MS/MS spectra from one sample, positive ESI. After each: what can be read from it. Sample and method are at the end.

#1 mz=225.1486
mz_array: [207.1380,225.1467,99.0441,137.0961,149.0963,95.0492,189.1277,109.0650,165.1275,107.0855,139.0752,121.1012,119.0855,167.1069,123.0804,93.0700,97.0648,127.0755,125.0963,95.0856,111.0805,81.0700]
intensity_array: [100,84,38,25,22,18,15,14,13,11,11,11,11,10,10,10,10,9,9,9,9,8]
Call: No annotation. It comes off at 3.2 min.

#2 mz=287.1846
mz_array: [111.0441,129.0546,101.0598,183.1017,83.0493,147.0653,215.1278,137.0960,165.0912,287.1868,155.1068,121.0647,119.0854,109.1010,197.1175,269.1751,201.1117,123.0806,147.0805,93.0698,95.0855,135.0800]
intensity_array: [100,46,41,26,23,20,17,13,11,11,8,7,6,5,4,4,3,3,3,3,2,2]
ion: ["C6H7O2+","C6H9O3+","C5H9O2+","C10H15O3+","C5H7O+","C6H11O4+","C11H19O4+ (C4H8O lost)","C9H13O+",null,"C15H27O5+ (precursor)","C9H15O2+","C8H9O+","C9H11+","C8H13+","C11H17O3+ (C4H10O2 lost)","C15H25O4+ (H2O lost)",null,null,null,null,null,null]
Call: Ion formula C15H27O5+; adduct and structure open. Estimated probability 0.99. It comes off at 3.7 min.

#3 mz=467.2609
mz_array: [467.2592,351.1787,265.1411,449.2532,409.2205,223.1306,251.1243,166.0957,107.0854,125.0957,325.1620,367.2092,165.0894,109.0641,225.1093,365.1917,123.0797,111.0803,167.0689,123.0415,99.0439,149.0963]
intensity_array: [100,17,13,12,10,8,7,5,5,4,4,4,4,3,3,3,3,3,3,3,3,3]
ion: ["C23H40NaO8+ (precursor)","C17H28NaO6+","C13H22NaO4+",null,"C20H34NaO7+ (C3H6O lost)","C11H20NaO3+",null,null,"C8H11+",null,"C15H26NaO6+","C18H32NaO6+","C8H14NaO2+","C7H9O+","C10H18NaO4+",null,null,"C7H11O+","C7H12NaO3+","C5H8NaO2+","C5H7O2+","C10H13O+"]
Call: Likely formula C23H40O8 ([M+Na]+, ion C23H40NaO8+). Estimated probability 0.96. It comes off at 3.8 min.

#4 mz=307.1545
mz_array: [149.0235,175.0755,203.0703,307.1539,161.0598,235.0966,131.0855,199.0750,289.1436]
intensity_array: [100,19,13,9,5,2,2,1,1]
ion: ["C8H5O3+","C11H11O2+","C12H11O3+","C17H23O5+ (precursor)","C10H9O2+",null,null,null,null]
Call: Ion formula C17H23O5+; adduct and structure open. Class: Benzene and substituted derivatives. Estimated probability 0.99. It comes off at 4.0 min.

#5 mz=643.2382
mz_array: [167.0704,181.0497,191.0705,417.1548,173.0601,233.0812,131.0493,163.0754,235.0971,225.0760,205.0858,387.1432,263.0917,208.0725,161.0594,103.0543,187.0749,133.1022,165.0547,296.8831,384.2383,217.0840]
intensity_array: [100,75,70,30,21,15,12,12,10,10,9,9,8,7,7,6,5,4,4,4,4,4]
ion: ["C9H11O3+","C9H9O4+","C11H11O3+","C22H25O8+","C11H9O2+","C13H13O4+","C9H7O+","C10H11O2+","C13H15O4+","C11H13O5+","C12H13O3+","C21H23O7+","C14H15O5+",null,"C10H9O2+","C8H7+","C12H11O2+","C10H13+","C9H9O3+",null,null,null]
Call: Likely formula C33H38O13 ([M+H]+, ion C33H39O13+). Class: Furanoid lignans. Estimated probability 0.87. It comes off at 4.0 min.

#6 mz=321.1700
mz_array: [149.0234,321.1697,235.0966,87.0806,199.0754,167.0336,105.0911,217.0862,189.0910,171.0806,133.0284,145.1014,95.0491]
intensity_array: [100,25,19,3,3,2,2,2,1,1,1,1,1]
ion: ["C8H5O3+","C18H25O5+ (precursor)","C13H15O4+ (C5H10O lost)",null,null,null,null,null,null,null,null,null,null]
Call: Best ion formula, uncertain: C18H25O5+. Estimated probability 0.83. It comes off at 4.3 min.
Possible structures (probability): bis(3-hydroxy-2,2-dimethylpropyl) benzene-1,2-dicarboxylate, CC(C)(CO)COC(=O)c1ccccc1C(=O)OCC(C)(C)CO as [M+H-H2O]+, p=0.06; O=C1OCCCCCOCCCCCOC(=O)c2ccccc21 as [M+H]+ (in silico), p=0.04; none of these, p=0.90

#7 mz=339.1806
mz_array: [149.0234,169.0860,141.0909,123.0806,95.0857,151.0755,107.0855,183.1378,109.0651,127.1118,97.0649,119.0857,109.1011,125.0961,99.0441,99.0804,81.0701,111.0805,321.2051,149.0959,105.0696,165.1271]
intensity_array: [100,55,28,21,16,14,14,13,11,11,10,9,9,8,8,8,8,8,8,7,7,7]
ion: ["C8H5O3+","C9H13O3+","C8H13O2+",null,"C7H11+","C9H11O2+","C8H11+","C11H19O2+","C7H9O+","C8H15O+","C6H9O+","C9H11+","C8H13+",null,"C5H7O2+","C6H11O+","C6H9+","C7H11O+",null,"C10H13O+","C8H9+","C11H17O+"]
Call: Best ion formula, uncertain: C18H27O6+. Estimated probability 0.86. It comes off at 4.3 min.

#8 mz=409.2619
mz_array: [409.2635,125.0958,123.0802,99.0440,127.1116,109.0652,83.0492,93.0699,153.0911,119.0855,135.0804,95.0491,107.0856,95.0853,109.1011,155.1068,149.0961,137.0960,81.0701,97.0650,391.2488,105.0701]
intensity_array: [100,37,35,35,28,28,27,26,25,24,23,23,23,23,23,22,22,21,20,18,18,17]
ion: ["C20H41O6S+ (precursor)",null,null,"C5H7O2+","C8H15O+","C7H9O+","C5H7O+","C7H9+","C9H13O2+","C9H11+",null,"C6H7O+","C8H11+","C7H11+","C8H13+","C9H15O2+","C10H13O+","C9H13O+","C6H9+","C6H9O+",null,"C8H9+"]
Call: Level 4: C20H40O6S | [M+H]+. It comes off at 4.4 min.

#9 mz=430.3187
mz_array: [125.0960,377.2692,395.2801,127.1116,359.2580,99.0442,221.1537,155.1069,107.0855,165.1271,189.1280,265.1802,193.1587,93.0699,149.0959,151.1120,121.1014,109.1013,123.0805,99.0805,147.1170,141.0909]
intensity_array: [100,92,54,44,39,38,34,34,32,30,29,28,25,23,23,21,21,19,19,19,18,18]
ion: [null,"C23H37O4+ (2 H2O + NH3 lost)","C23H39O5+ (H2O + NH3 lost)","C8H15O+","C23H35O3+ (H9NO3 lost)","C5H7O2+","C14H21O2+","C9H15O2+","C8H11+","C11H17O+","C13H17O+",null,"C13H21O+","C7H9+","C10H13O+","C10H15O+",null,"C8H13+",null,"C6H11O+","C11H15+","C8H13O2+"]
Call: Likely formula C23H40O6 ([M+NH4]+, ion C23H44NO6+). Estimated probability 0.90. It comes off at 4.5 min.

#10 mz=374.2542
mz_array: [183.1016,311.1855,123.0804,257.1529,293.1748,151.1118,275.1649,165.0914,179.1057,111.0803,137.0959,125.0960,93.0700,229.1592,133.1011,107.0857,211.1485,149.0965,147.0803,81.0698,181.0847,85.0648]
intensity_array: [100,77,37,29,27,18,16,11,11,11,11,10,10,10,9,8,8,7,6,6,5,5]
ion: ["C10H15O3+","C17H27O5+ (C2H9NO lost)",null,"C17H21O2+","C17H25O4+ (C2H11NO2 lost)","C10H15O+","C17H23O3+ (C2H13NO3 lost)","C10H13O2+",null,"C7H11O+","C9H13O+",null,"C7H9+","C16H21O+","C10H13+","C8H11+","C16H19+","C10H13O+","C10H11O+","C6H9+",null,"C5H9O+"]
Call: Likely formula C19H32O6 ([M+NH4]+, ion C19H36NO6+). Estimated probability 0.92. It comes off at 4.5 min.

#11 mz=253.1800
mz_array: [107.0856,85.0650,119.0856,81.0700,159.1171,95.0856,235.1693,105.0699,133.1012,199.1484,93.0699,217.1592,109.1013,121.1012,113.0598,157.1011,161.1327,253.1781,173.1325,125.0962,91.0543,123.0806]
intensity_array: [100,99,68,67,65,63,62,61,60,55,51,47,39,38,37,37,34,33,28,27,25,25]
ion: ["C8H11+","C5H9O+","C9H11+","C6H9+","C12H15+ (C3H10O3 lost)","C7H11+","C15H23O2+ (H2O lost)","C8H9+","C10H13+","C15H19+ (3 H2O lost)","C7H9+","C15H21O+ (2 H2O lost)","C8H13+",null,"C6H9O2+","C12H13+ (C3H12O3 lost)","C12H17+ (C3H8O3 lost)","C15H25O3+ (precursor)","C13H17+ (C2H8O3 lost)",null,"C7H7+",null]
Call: Ion formula C15H25O3+; adduct and structure open. Estimated probability 1.00. It comes off at 4.7 min.

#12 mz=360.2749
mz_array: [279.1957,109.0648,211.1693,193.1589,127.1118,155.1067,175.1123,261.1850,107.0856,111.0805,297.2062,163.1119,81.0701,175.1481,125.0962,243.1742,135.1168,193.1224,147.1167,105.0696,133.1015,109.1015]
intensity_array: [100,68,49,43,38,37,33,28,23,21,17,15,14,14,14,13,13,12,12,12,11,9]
ion: ["C17H27O3+ (C2H11NO2 lost)","C7H9O+","C13H23O2+","C13H21O+","C8H15O+","C9H15O2+","C12H15O+","C17H25O2+ (C2H13NO3 lost)","C8H11+","C7H11O+","C17H29O4+ (C2H9NO lost)","C11H15O+","C6H9+","C13H19+",null,"C17H23O+","C10H15+","C12H17O2+","C11H15+","C8H9+","C10H13+","C8H13+"]
Call: Precursor ion composition C19H38NO5+; no structure assigned. It comes off at 4.7 min.

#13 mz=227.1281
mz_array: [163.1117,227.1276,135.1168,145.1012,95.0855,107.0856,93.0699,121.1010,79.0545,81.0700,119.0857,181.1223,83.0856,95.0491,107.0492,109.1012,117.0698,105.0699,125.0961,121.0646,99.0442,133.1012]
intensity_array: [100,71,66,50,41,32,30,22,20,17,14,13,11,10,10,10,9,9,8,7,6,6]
ion: ["C11H15O+ (CH2O2 + H2O lost)","C12H19O4+ (precursor)","C10H15+ (C2H4O4 lost)","C11H13+ (CH6O4 lost)","C7H11+","C8H11+","C7H9+",null,"C6H7+","C6H9+","C9H11+","C11H17O2+ (CH2O2 lost)",null,"C6H7O+","C7H7O+","C8H13+","C9H9+","C8H9+",null,"C8H9O+","C5H7O2+",null]
Call: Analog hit: Dihydroactinidiolide | CC1(C)CCCC2(C)OC(=O)C=C12 | [M+H]+ | delta +46.0055 | +CH2O2. Ion C12H19O4+, neutral C12H18O4. The link is tentative. It comes off at 5.0 min.

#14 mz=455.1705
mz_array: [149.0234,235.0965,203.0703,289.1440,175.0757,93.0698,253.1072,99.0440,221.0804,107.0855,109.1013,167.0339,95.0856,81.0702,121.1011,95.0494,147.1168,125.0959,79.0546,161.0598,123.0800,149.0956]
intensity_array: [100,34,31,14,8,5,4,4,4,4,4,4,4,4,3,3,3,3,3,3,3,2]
ion: ["C8H5O3+","C13H15O4+","C12H11O3+","C17H21O4+","C11H11O2+","C7H9+","C13H17O5+","C5H7O2+","C12H13O4+","C8H11+",null,null,null,null,null,null,null,null,null,null,null,null]
Call: Best formula C25H26O8 as [M+H]+; not identified further. It comes off at 5.0 min.

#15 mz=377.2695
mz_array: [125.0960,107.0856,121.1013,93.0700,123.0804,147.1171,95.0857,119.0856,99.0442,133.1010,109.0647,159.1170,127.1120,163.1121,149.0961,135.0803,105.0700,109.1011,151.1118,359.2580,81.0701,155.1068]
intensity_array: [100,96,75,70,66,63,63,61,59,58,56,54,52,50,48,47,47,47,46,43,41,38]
ion: [null,"C8H11+",null,"C7H9+",null,"C11H15+","C7H11+","C9H11+",null,"C10H13+","C7H9O+","C12H15+","C8H15O+","C11H15O+","C10H13O+",null,"C8H9+","C8H13+","C10H15O+",null,"C6H9+","C9H15O2+"]
Call: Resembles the [M+H]+ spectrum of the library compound (CC1=CC(=O)C(=O)C(C)CC(CO)C(C)CC2C=C(C)C2CC1, m/z 319.2268); the precursor differs by +C3H6O. Likely C23H36O4, observed as [M+H]+. Treat the relationship as a lead only. It comes off at 5.0 min.

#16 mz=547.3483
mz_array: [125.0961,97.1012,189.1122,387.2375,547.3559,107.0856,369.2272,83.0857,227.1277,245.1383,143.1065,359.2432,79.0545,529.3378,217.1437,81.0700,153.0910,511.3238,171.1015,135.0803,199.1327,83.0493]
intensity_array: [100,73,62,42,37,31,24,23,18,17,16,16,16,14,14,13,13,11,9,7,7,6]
ion: [null,"C7H13+","C9H17O4+","C20H35O7+",null,"C8H11+","C20H33O6+","C6H11+","C12H19O4+","C12H21O5+","C8H15O2+","C19H35O6+","C6H7+","C28H49O9+ (H2O lost)","C11H21O4+","C6H9+","C9H13O2+",null,"C9H15O3+",null,"C11H19O3+","C5H7O+"]
Call: Likely formula C28H50O10 ([M+H]+, ion C28H51O10+). Estimated probability 0.83. It comes off at 5.0 min.

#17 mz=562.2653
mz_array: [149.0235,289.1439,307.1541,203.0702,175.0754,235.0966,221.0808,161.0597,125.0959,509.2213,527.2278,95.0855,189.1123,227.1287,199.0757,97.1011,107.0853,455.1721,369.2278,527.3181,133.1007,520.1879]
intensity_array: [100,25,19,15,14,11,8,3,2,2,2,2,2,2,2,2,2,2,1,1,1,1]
ion: ["C8H5O3+","C17H21O4+","C17H23O5+","C12H11O3+","C11H11O2+","C13H15O4+","C12H13O4+",null,null,null,null,null,null,null,null,null,null,null,null,null,null,null]
Call: Likely formula C29H36O10 ([M+NH4]+, ion C29H40NO10+). Estimated probability 0.92. It comes off at 5.2 min.

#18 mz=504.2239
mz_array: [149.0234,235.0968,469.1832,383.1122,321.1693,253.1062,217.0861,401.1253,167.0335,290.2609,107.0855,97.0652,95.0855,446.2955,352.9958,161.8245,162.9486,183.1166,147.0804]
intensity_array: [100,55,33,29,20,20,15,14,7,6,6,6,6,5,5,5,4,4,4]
ion: ["C8H5O3+","C13H15O4+",null,null,"C18H25O5+","C13H17O5+","C13H13O3+",null,"C8H7O4+",null,"C8H11+","C6H9O+","C7H11+",null,null,null,null,"C14H15+","C10H11O+"]
Call: Likely formula C26H30O9 ([M+NH4]+, ion C26H34NO9+). Estimated probability 0.97. It comes off at 5.4 min.

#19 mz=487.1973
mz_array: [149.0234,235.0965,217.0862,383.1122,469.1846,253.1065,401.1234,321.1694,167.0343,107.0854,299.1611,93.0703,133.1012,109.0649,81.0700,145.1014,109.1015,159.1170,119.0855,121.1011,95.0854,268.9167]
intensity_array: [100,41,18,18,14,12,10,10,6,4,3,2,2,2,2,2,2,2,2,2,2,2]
ion: ["C8H5O3+","C13H15O4+","C13H13O3+","C21H19O7+","C26H29O8+ (H2O lost)","C13H17O5+","C21H21O8+ (C5H10O lost)","C18H25O5+","C8H7O4+","C8H11+",null,null,null,null,null,null,null,null,null,null,null,null]
Call: Ion formula C26H31O9+; adduct and structure open. Estimated probability 0.94. It comes off at 5.4 min.

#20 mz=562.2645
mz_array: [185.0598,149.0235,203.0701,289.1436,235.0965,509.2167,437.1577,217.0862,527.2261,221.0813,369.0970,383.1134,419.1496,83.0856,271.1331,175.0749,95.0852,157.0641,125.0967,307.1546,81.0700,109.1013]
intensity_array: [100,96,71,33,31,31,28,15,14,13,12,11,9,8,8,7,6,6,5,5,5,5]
ion: ["C12H9O2+","C8H5O3+","C12H11O3+","C17H21O4+","C13H15O4+","C29H33O8+ (2 H2O + NH3 lost)",null,"C13H13O3+","C29H35O9+ (H2O + NH3 lost)","C12H13O4+",null,null,null,"C6H11+","C17H19O3+","C11H11O2+","C7H11+","C11H9O+",null,"C17H23O5+","C6H9+","C8H13+"]
Call: Likely formula C29H36O10 ([M+NH4]+, ion C29H40NO10+). Estimated probability 0.90. It comes off at 5.5 min.

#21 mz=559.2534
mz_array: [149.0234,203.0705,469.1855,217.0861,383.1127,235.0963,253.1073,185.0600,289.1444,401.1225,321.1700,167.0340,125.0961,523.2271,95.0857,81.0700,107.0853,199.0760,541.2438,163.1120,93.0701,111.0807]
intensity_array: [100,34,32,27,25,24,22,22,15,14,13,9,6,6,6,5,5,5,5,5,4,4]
ion: ["C8H5O3+","C12H11O3+","C26H29O8+ (C4H10O2 lost)","C13H13O3+","C21H19O7+","C13H15O4+","C13H17O5+","C12H9O2+","C17H21O4+","C21H21O8+","C18H25O5+","C8H7O4+",null,null,"C7H11+","C6H9+","C8H11+","C13H11O2+","C30H37O9+ (H2O lost)","C11H15O+","C7H9+","C7H11O+"]
Call: Level 4: C30H39O10+. It comes off at 5.8 min.

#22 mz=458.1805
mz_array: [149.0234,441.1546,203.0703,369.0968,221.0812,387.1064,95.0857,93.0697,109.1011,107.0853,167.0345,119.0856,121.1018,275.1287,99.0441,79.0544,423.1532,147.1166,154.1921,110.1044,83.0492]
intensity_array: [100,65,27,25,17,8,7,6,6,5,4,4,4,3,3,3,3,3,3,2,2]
ion: ["C8H5O3+","C24H25O8+ (NH3 lost)","C12H11O3+","C20H17O7+ (C4H11NO lost)","C12H13O4+","C20H19O8+ (C4H9N lost)","C7H11+","C7H9+","C8H13+","C8H11+","C8H7O4+","C9H11+",null,null,null,null,null,null,null,null,null]
Call: Likely formula C24H24O8 ([M+NH4]+, ion C24H28NO8+). Class: Benzene and substituted derivatives. Estimated probability 0.98. It comes off at 5.8 min.
Possible structures for C24H24O8 [M+NH4]+ (probability): pharacine, O=C1OCCCCOC(=O)c2ccc(cc2)C(=O)OCCCCOC(=O)c2ccc1cc2, p=0.44; O=C1OCCCCOC(=O)c2ccccc2C(=O)OCCCCOC(=O)c2ccccc21, p=0.05; none of these, p=0.51

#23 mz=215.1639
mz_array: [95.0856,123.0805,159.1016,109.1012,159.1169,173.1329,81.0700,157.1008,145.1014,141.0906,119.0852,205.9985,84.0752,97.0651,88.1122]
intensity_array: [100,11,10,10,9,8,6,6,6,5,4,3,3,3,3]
ion: ["C7H11+",null,"C8H15O3+ (C4H8 lost)","C8H13+",null,null,"C6H9+",null,"C11H13+ (CH10O3 lost)","C8H13O2+ (C4H10O lost)","C9H11+ (C3H12O3 lost)",null,null,null,null]
Call: Likely formula C12H22O3 ([M+H]+, ion C12H23O3+). Estimated probability 0.96. It comes off at 5.8 min.
Possible structures for C12H22O3 [M+H]+ (probability): butyl 8-oxooctanoate, CCCCOC(=O)CCCCCCC=O, p=0.07; butyl 7-oxooctanoate, CCCCOC(=O)CCCCCC(C)=O, p=0.03; none of these, p=0.90

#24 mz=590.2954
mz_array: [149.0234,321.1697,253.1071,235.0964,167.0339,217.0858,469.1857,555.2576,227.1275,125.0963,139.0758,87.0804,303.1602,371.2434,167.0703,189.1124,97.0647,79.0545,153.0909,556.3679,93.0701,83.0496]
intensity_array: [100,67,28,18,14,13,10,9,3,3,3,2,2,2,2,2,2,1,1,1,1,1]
ion: ["C8H5O3+","C18H25O5+","C13H17O5+","C13H15O4+","C8H7O4+","C13H13O3+",null,"C31H39O9+ (H2O + NH3 lost)",null,null,null,null,null,null,null,null,null,null,null,null,null,null]
Call: Likely formula C31H40O10 ([M+NH4]+, ion C31H44NO10+). Estimated probability 0.94. It comes off at 5.8 min.
Possible structures for C31H40O10 [M+NH4]+ (probability): CC(C)(CO)COC(=O)c1ccc(C(=O)OCC(C)(C)COC(=O)c2ccc(C(=O)OCC(C)(C)CO)cc2)cc1 (in silico), p=0.13; none of these, p=0.87

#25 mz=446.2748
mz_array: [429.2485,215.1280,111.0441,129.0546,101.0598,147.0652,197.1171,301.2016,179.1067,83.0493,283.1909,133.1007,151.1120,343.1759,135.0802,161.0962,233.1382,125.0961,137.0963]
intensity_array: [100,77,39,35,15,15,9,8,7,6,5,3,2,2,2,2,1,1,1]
ion: ["C22H37O8+ (NH3 lost)","C11H19O4+","C6H7O2+","C6H9O3+","C5H9O2+","C6H11O4+","C11H17O3+","C16H29O5+","C11H15O2+","C5H7O+","C16H27O4+",null,null,null,null,null,null,null,null]
Call: Ion formula C22H40NO8+; adduct and structure open. Estimated probability 1.00. It comes off at 5.9 min.

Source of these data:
Organism listed for the study: Homo sapiens
Acquired on: Q Exactive
Preparation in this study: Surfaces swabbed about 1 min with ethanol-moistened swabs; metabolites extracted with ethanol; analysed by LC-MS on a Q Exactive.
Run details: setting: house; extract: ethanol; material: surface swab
Study: Homechem LCMS data
Repository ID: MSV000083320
